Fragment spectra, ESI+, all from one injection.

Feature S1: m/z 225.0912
225.0910 (100, C15H13O2+ precursor), 183.0803 (44, C13H11O+ (C2H2O lost)), 197.0962 (9, C14H13O+ (CO lost)), 207.1381 (8), 95.0856 (7), 131.0495 (5, C9H7O+ (C6H6O lost)), 207.0807 (4, C15H11O+ (H2O lost)), 93.0702 (4, C7H9+), 81.0698 (4), 194.8766 (4), 56.9653 (3)
Assignment: Ion formula C15H13O2+; adduct and structure open. Possibly formed in the source. Confidence 1.00. Observed at 3.3 min.

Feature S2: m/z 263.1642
263.1633 (100, C16H23O3+ precursor), 245.1532 (63, C16H21O2+ (H2O lost)), 227.1422 (31, C16H19O+ (2 H2O lost)), 176.1436 (25), 151.0754 (22, C9H11O2+), 209.1325 (17, C16H17+ (3 H2O lost)), 161.0958 (16, C11H13O+), 123.0809 (15, C8H11O+), 107.0857 (15, C8H11+), 181.1015 (13, C14H13+ (C2H10O3 lost)), 93.0700 (12, C7H9+), 135.0800 (12, C9H11O+), 167.0852 (12, C13H11+ (C3H12O3 lost)), 147.0808 (12, C10H11O+), 87.0444 (11, C4H7O2+), 119.0856 (11, C9H11+), 105.0698 (11, C8H9+), 79.0545 (10, C6H7+)
Assignment: Ion formula C16H23O3+; adduct and structure open. Confidence 1.00. Observed at 3.3 min.
Chance of each structure: CC1CCCC=CC2CC(O)CC2C(O)C=CC(=O)O1 as [M+H-H2O]+ (0.27); 10-(5-ethylfuran-2-yl)deca-5,8-dienoic acid, CCc1ccc(CC=CCC=CCCCC(=O)O)o1 as [M+H]+ (0.04); none of these (0.69)

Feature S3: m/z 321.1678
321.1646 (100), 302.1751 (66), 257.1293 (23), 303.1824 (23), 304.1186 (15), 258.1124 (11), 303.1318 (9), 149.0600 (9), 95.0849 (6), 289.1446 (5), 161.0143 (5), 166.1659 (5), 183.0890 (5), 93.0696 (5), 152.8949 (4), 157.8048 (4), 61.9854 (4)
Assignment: Unknown. Observed at 3.3 min.

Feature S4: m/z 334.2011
334.2011 (100, C19H28NO4+ precursor), 230.1539 (53, C15H20NO+), 87.0442 (23, C4H7O2+), 248.1646 (14, C15H22NO2+ (C4H6O2 lost)), 297.1022 (4), 202.1584 (4, C14H20N+), 118.0651 (3, C8H8N+), 231.1570 (3)
Assignment: Ion formula C19H28NO4+; adduct and structure open. Confidence 0.99. Observed at 3.4 min.

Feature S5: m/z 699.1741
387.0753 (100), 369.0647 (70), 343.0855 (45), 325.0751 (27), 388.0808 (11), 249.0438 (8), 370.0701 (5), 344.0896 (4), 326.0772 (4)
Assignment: Unassigned. Observed at 3.4 min.

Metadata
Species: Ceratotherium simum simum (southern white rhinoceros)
Mass spectrometer: Q Exactive
Sample metadata: sex: female; health: healthy; material: feces; extract: methanol-water (1:1); latitude and longitude as deposited: 32.88 N, 117.23 W; method: C18 reverse phase, positive ESI, Q Exactive; setting: zoo
Project: SD Zoo - Rhino fecal samples 2019
Tags: Rhino, fecal
